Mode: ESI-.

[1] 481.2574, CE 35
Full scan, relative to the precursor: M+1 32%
{68.900, 2} / {71.066, 2} / {106.112, 2} / {152.996, 10} "C3H6O5P-" / {227.032, 3}
{253.217, 100} "C16H29O2-" / {254.221, 5} / {352.983, 2} / {423.368, 2} / {481.257, 26} "C22H42O9P- (precursor)"
Call: Level 3: LPG 16:1 | C22H43O9P | [M-H]-. RT 10.0 min.

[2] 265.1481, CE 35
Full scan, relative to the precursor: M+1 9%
{61.988, 23} / {68.995, 14} / {78.959, 21} / {96.960, 100} "HO4S-" / {112.985, 14}
{116.073, 5} / {151.097, 5} "C6H15O4-" / {193.836, 5} / {216.989, 6} / {265.147, 74} "C12H25O4S- (precursor)"
Call: Ion formula C12H25O4S-; adduct and structure open. Likely class: Organic sulfuric acids and derivatives. RT 10.0 min.

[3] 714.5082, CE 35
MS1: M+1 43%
{78.959, 2} / {140.012, 3} / {196.038, 2} / {253.217, 100} "C16H29O2-" / {254.221, 2}
{281.249, 39} "C18H33O2-" / {478.294, 3} / {714.508, 24} "C39H73NO8P- (precursor)"
Call: Lipid: PE 16:1_18:1 (C39H74NO8P, [M-H]-). RT 10.0 min.

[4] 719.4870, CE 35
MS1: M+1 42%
{78.959, 4} / {152.996, 9} "C3H6O5P-" / {171.006, 2} / {253.217, 100} "C16H29O2-" / {254.221, 6}
{255.233, 39} "C16H31O2-" / {391.225, 2} / {465.262, 1} / {483.273, 2} / {719.486, 46} "C38H72O10P- (precursor)"
Call: phosphatidylglycerol (or its isomer BMP); PG 16:0_16:1; C38H73O10P; [M-H]-. RT 10.0 min.

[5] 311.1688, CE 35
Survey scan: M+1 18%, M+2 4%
{79.957, 1} / {119.050, 1} / {146.961, 1} / {170.004, 2} / {174.956, 1}
{183.012, 46} "C8H7O3S-" / {184.020, 6} "C8H8O3S-•" / {197.028, 1} / {198.035, 1} / {311.169, 100} "C17H27O3S- (precursor)"
Call: Likely formula C17H28O3S ([M-H]-, ion C17H27O3S-). Likely class: Benzene and substituted derivatives. RT 10.0 min.
Candidates for C17H28O3S [M-H]-, with the chance of each: 4-undecan-3-ylbenzenesulfonic acid, CCCCCCCCC(CC)c1ccc(S(=O)(=O)O)cc1, p=0.13; 4-undecan-6-ylbenzenesulfonic acid, CCCCCC(CCCCC)c1ccc(S(=O)(=O)O)cc1, p=0.11; C11-LAS, CCCCCCC(CCCC)c1ccc(S(=O)(=O)O)cc1, p=0.07; 4-undecan-2-ylbenzenesulfonic acid, CCCCCCCCCC(C)c1ccc(S(=O)(=O)O)cc1, p=0.07; something else, p=0.62

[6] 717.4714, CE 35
{78.959, 3} / {152.996, 3} / {253.217, 100} "C16H29O2-" / {254.221, 28} / {255.221, 3}
{281.249, 4} "C18H33O2-" / {282.252, 4} / {283.265, 19} "C18H35O2-" / {284.268, 9} / {717.469, 12} "C38H70O10P- (precursor)"
Call: Likely formula C38H71O10P ([M-H]-, ion C38H70O10P-). Likely class: Glycerophospholipids. RT 10.0 min.

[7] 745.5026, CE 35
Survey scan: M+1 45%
{78.959, 4} "O3P-" / {152.996, 9} "C3H6O5P-" / {171.006, 3} / {253.217, 100} "C16H29O2-" / {254.221, 2}
{281.249, 43} "C18H33O2-" / {282.252, 2} / {417.242, 2} / {509.287, 2} / {745.502, 45} "C40H74O10P- (precursor)"
Call: [M-H]- of PG 16:1_18:1, C40H75O10P (rule-based lipid annotation). RT 10.1 min.

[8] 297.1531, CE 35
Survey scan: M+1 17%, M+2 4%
{79.957, 1} / {119.050, 1} / {170.004, 1} / {183.012, 45} "C8H7O3S-" / {184.020, 8} "C8H8O3S-•"
{197.028, 2} "C9H9O3S-" / {198.035, 2} / {225.059, 1} / {252.925, 1} / {297.153, 100} "C16H25O3S- (precursor)"
Call: Likely formula C16H26O3S ([M-H]-, ion C16H25O3S-). Likely class: Benzene and substituted derivatives. RT 10.1 min.
Candidates for C16H26O3S [M-H]-, with the chance of each: 4-decan-3-ylbenzenesulfonic acid, CCCCCCCC(CC)c1ccc(S(=O)(=O)O)cc1, p=0.19; 4-decan-2-ylbenzenesulfonic acid, CCCCCCCCC(C)c1ccc(S(=O)(=O)O)cc1, p=0.07; 4-decylbenzenesulfonic acid, CCCCCCCCCCc1ccc(S(=O)(=O)O)cc1, p=0.05; 4-decan-5-ylbenzenesulfonic acid, CCCCCC(CCCC)c1ccc(S(=O)(=O)O)cc1, p=0.04; C10-LAS, CCCCCCC(CCC)c1ccc(S(=O)(=O)O)cc1, p=0.04; something else, p=0.61

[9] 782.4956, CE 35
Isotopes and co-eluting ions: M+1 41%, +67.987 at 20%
{78.959, 2} / {140.011, 4} / {196.038, 2} / {253.217, 100} "C16H29O2-" / {254.220, 2}
{281.249, 37} "C18H33O2-" / {478.294, 2} / {714.508, 40} "C39H73NO8P- (CHNaO2 lost)" / {715.511, 2} / {782.493, 2} "C40H74NNaO10P- (precursor)"
Call: Lipid PE 34:2 (C39H74NO8P, [M-H+HCOONa]-); chains and positions are not fixed. This ion alone may not settle the call. RT 10.1 min.

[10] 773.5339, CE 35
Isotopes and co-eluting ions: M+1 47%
{78.959, 6} "O3P-" / {152.996, 8} "C3H6O5P-" / {253.217, 27} "C16H29O2-" / {254.220, 6} / {281.249, 100} "C18H33O2-"
{282.252, 4} / {309.280, 4} "C20H37O2-" / {417.241, 3} / {715.511, 3} / {773.533, 39} "C42H78O10P- (precursor)"
Call: Lipid: PG 18:1_18:1 (C42H79O10P, [M-H]-). RT 10.1 min.

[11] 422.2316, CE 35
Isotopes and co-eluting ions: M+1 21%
{78.959, 2} / {140.012, 3} / {199.177, 2} / {214.048, 3} / {225.186, 100} "C14H25O2-"
{226.189, 6} / {278.986, 6} / {298.992, 5} / {319.000, 4} / {422.233, 6} "C19H37NO7P- (precursor)"
Call: LPE 14:1, C19H38NO7P, [M-H]-; lysophosphatidylethanolamine by its class-specific fragments. RT 10.1 min.

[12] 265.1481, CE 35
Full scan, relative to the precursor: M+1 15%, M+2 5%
{50.036, 3} / {61.988, 11} / {96.960, 100} "HO4S-" / {112.985, 4} / {118.054, 3}
{265.148, 69} "C12H25O4S- (precursor)"
Call: Ion formula C12H25O4S-; adduct and structure open. Likely class: Organic sulfuric acids and derivatives. RT 10.1 min.

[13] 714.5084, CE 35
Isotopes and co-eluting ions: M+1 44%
{78.959, 2} / {140.012, 3} / {196.038, 2} / {253.217, 100} "C16H29O2-" / {254.221, 2}
{281.249, 38} "C18H33O2-" / {478.294, 3} / {714.508, 22} "C39H73NO8P- (precursor)"
Call: Head-group and chain ions give phosphatidylethanolamine: PE 16:1_18:1, C39H74NO8P, [M-H]-. Possibly an in-source product of scan 9. RT 10.1 min.

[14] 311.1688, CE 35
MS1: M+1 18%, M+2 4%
{79.957, 1} / {119.050, 1} / {170.004, 1} / {174.956, 1} / {183.012, 46} "C8H7O3S-"
{184.020, 6} "C8H8O3S-•" / {197.027, 2} / {198.035, 1} / {247.207, 1} / {311.169, 100} "C17H27O3S- (precursor)"
Call: Likely formula C17H28O3S ([M-H]-, ion C17H27O3S-). Likely class: Benzene and substituted derivatives. RT 10.1 min.
Candidates for C17H28O3S [M-H]-, with the chance of each: 4-undecan-3-ylbenzenesulfonic acid, CCCCCCCCC(CC)c1ccc(S(=O)(=O)O)cc1, p=0.13; 4-undecan-6-ylbenzenesulfonic acid, CCCCCC(CCCCC)c1ccc(S(=O)(=O)O)cc1, p=0.11; C11-LAS, CCCCCCC(CCCC)c1ccc(S(=O)(=O)O)cc1, p=0.07; 4-undecan-2-ylbenzenesulfonic acid, CCCCCCCCCC(C)c1ccc(S(=O)(=O)O)cc1, p=0.07; something else, p=0.62

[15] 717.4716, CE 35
{78.959, 4} / {140.012, 3} / {152.996, 3} / {253.217, 100} "C16H29O2-" / {254.221, 28}
{281.249, 4} / {282.252, 4} / {283.265, 18} "C18H35O2-" / {284.268, 8} / {717.470, 13} "C38H70O10P- (precursor)"
Call: Likely formula C38H71O10P ([M-H]-, ion C38H70O10P-). Likely class: Glycerophospholipids. RT 10.1 min.

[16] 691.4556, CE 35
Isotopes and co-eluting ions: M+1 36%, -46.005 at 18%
{152.995, 10} "C3H6O5P-" / {225.186, 10} "C14H25O2-" / {227.201, 50} "C14H27O2-" / {253.217, 100} "C16H29O2-" / {254.220, 20}
{255.221, 6} / {255.233, 10} "C16H31O2-" / {256.236, 7} / {257.239, 5} / {691.453, 47} "C36H68O10P- (precursor)"
Call: PG 14:0_16:1, C36H69O10P, [M-H]-; phosphatidylglycerol (or its isomer BMP) by its class-specific fragments. RT 10.2 min.

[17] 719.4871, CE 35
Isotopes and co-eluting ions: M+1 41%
{78.959, 4} / {152.996, 9} "C3H6O5P-" / {171.006, 2} / {253.217, 100} "C16H29O2-" / {254.221, 6}
{255.233, 37} "C16H31O2-" / {391.226, 2} / {465.262, 1} / {483.273, 2} / {719.486, 50} "C38H72O10P- (precursor)"
Call: Fragments are those of a phosphatidylglycerol (or its isomer BMP). Mass fits PG 16:0_16:1, C38H73O10P, as [M-H]-. Chain lengths come from the fragments; sn-positions and double-bond positions are open. RT 10.2 min.

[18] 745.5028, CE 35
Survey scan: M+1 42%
{78.959, 4} "O3P-" / {152.996, 10} "C3H6O5P-" / {171.006, 3} / {253.217, 100} "C16H29O2-" / {254.221, 2}
{281.249, 45} "C18H33O2-" / {282.252, 2} / {417.241, 3} / {509.289, 1} / {745.502, 46} "C40H74O10P- (precursor)"
Call: Fragments are those of a phosphatidylglycerol (or its isomer BMP). Mass fits PG 16:1_18:1, C40H75O10P, as [M-H]-. RT 10.2 min.

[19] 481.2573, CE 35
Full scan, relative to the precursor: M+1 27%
{50.011, 1} / {126.083, 1} / {152.996, 11} "C3H6O5P-" / {186.083, 1} / {191.990, 1}
{227.032, 2} / {253.217, 100} "C16H29O2-" / {254.220, 6} / {302.305, 2} / {481.257, 31} "C22H42O9P- (precursor)"
Call: Fragments are those of a lysophosphatidylglycerol. Mass fits LPG 16:1, C22H43O9P, as [M-H]-. RT 10.2 min.

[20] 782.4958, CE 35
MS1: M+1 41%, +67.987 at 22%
{78.959, 2} / {140.012, 3} / {196.038, 3} / {253.217, 100} "C16H29O2-" / {254.220, 2}
{281.249, 38} "C18H33O2-" / {478.293, 3} / {714.508, 41} "C39H73NO8P- (CHNaO2 lost)" / {715.512, 2} / {782.496, 1} "C40H74NNaO10P- (precursor)"
Call: Lipid PE 34:2 (C39H74NO8P, [M-H+HCOONa]-); chains and positions are not fixed. This ion alone may not settle the call. RT 10.2 min.

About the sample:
Organism: Vibrio cholerae
MS platform: Thermo Fusion Orbitrap
Run details: material: bacterial cells; strain: N16961 background; method: rp neg; sample source: Bacterial origin; factor: mutanat
Dataset: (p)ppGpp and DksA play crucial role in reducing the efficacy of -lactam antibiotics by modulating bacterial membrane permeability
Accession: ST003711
